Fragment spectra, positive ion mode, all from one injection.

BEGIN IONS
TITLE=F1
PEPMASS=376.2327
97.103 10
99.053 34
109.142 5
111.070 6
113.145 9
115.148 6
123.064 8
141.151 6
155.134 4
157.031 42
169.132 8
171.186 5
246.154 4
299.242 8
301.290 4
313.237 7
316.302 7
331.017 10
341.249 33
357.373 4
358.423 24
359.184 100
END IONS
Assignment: Unassigned. Elutes at 1.4 min.

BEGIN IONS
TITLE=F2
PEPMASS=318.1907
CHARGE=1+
95.085 6 C7H11+
97.064 45 C6H9O+
99.044 100 C5H7O2+
101.060 15 C5H9O2+
109.065 4 C7H9O+
111.044 5 C6H7O2+
111.080 5 C7H11O+
113.060 11 C6H9O2+
115.075 36 C6H11O2+
123.080 12 C8H11O+
125.060 6 C7H9O2+
127.076 4 C7H11O2+
137.096 4 C9H13O+
141.091 9 C8H13O2+
142.100 3
143.070 4
145.050 6 C6H9O4+
157.086 39 C8H13O3+
165.091 4
169.086 4 C9H13O3+
203.091 5 C9H15O5+
318.190 10 C15H28NO6+ precursor
END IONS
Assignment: Ion C15H28NO6+, likely [M+NH4]+ of C15H24O6; structure open. Elutes at 1.7 min.

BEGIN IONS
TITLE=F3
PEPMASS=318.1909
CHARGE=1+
95.085 8 C7H11+
97.065 38 C6H9O+
99.044 100 C5H7O2+
101.060 15 C5H9O2+
109.065 6 C7H9O+
111.044 4 C6H7O2+
111.080 4 C7H11O+
113.060 13 C6H9O2+
115.075 34 C6H11O2+
123.080 10 C8H11O+
125.060 8 C7H9O2+
127.076 3
137.097 4
141.091 7 C8H13O2+
142.099 4
145.050 5 C6H9O4+
157.086 34 C8H13O3+
165.091 4
169.086 5 C9H13O3+
203.090 3
END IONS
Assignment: Ion C15H28NO6+, likely [M+NH4]+ of C15H24O6; structure open. Elutes at 2.4 min.

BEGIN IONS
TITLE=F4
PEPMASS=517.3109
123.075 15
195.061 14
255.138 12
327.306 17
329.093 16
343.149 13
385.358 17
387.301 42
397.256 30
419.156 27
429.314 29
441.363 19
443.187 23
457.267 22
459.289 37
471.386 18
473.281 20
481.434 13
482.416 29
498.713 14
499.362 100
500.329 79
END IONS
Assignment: No confident match or formula. Elutes at 0.8 min.

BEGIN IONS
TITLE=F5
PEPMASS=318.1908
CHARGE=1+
95.085 7 C7H11+
97.065 46 C6H9O+
99.044 100 C5H7O2+
101.059 15 C5H9O2+
109.065 5 C7H9O+
111.044 4 C6H7O2+
111.080 4 C7H11O+
113.060 11 C6H9O2+
115.075 38 C6H11O2+
123.081 8 C8H11O+
125.060 4 C7H9O2+
127.075 3
137.096 5 C9H13O+
141.091 5 C8H13O2+
145.050 5 C6H9O4+
157.086 41 C8H13O3+
165.091 4 C10H13O2+
169.086 5 C9H13O3+
318.188 8 C15H28NO6+ precursor
END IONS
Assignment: Composition C15H28NO6+; not identified further. Elutes at 1.1 min.

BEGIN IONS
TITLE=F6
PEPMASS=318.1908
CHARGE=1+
95.085 5 C7H11+
97.065 40 C6H9O+
99.044 100 C5H7O2+
101.060 13 C5H9O2+
109.065 6 C7H9O+
111.044 4 C6H7O2+
111.080 4
113.060 10 C6H9O2+
115.075 31 C6H11O2+
123.081 7 C8H11O+
125.060 4
127.075 5 C7H11O2+
141.091 8 C8H13O2+
143.070 4
145.050 4
157.086 35 C8H13O3+
165.091 4 C10H13O2+
169.086 6 C9H13O3+
203.092 4
318.189 8 C15H28NO6+ precursor
END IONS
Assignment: Ion C15H28NO6+, likely [M+NH4]+ of C15H24O6; structure open. Elutes at 0.4 min.

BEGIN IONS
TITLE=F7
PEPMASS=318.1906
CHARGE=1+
95.085 5 C7H11+
97.065 41 C6H9O+
99.044 100 C5H7O2+
101.059 15 C5H9O2+
109.065 7 C7H9O+
111.044 4
111.080 5 C7H11O+
113.060 9 C6H9O2+
115.075 36 C6H11O2+
123.080 8 C8H11O+
125.060 6 C7H9O2+
127.075 5 C7H11O2+
137.097 3
139.076 3
141.091 8 C8H13O2+
145.050 5 C6H9O4+
157.086 41 C8H13O3+
165.091 4
169.086 6 C9H13O3+
203.091 3
318.190 9 C15H28NO6+ precursor
END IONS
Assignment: Ion C15H28NO6+, likely [M+NH4]+ of C15H24O6; structure open. Elutes at 1.9 min.

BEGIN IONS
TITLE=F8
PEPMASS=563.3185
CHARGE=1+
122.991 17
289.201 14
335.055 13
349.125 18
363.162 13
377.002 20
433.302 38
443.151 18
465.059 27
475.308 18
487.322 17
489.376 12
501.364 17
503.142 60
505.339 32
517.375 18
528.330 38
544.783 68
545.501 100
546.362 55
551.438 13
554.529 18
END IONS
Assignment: No annotation. Elutes at 1.0 min.

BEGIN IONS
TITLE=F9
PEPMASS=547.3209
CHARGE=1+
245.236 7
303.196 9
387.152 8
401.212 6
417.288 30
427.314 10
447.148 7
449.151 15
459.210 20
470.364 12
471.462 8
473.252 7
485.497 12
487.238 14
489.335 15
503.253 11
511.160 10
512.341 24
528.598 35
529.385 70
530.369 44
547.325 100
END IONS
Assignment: Not annotated. Elutes at 0.6 min.

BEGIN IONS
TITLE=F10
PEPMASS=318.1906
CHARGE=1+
95.085 7 C7H11+
97.064 42 C6H9O+
99.044 100 C5H7O2+
101.059 12 C5H9O2+
109.065 7 C7H9O+
111.044 5 C6H7O2+
111.080 5 C7H11O+
113.060 11 C6H9O2+
115.075 36 C6H11O2+
123.080 9 C8H11O+
127.075 3
137.096 4 C9H13O+
141.091 9 C8H13O2+
145.049 5 C6H9O4+
153.091 4
157.086 39 C8H13O3+
165.090 3
169.086 6 C9H13O3+
318.189 8 C15H28NO6+ precursor
END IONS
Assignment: Composition C15H28NO6+; not identified further. Elutes at 1.3 min.

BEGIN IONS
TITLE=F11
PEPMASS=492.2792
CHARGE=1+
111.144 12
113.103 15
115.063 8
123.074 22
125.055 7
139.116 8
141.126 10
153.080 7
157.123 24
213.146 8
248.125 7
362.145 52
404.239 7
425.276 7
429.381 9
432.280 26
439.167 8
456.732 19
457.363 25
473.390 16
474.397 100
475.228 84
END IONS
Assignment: No annotation. Elutes at 2.1 min.

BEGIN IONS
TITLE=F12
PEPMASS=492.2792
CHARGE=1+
95.085 23 C7H11+
97.065 82 C6H9O+
99.044 100 C5H7O2+
99.080 10 C6H11O+
101.060 49 C5H9O2+
109.065 14 C7H9O+
109.101 13 C8H13+
111.080 32 C7H11O+
113.060 49 C6H9O2+
115.075 45 C6H11O2+
121.101 13 C9H13+
123.081 32 C8H11O+
125.060 19 C7H9O2+
127.076 11 C7H11O2+
131.070 47 C6H11O3+
137.095 12 C9H13O+
139.076 10 C8H11O2+
141.090 15 C8H13O2+
157.085 17 C8H13O3+
169.086 14 C9H13O3+
236.237 13 C16H30N+
474.469 22
END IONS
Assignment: Composition C23H42NO10+; not identified further. Elutes at 2.0 min.

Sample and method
Organism: Homo sapiens
MS platform: LTQ Velos ETD
Study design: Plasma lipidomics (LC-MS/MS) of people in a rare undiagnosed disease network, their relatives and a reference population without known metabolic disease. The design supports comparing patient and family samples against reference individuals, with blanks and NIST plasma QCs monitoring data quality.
Method: LC-MS/MS lipidomics positive mode
Material: blood plasma
Clinical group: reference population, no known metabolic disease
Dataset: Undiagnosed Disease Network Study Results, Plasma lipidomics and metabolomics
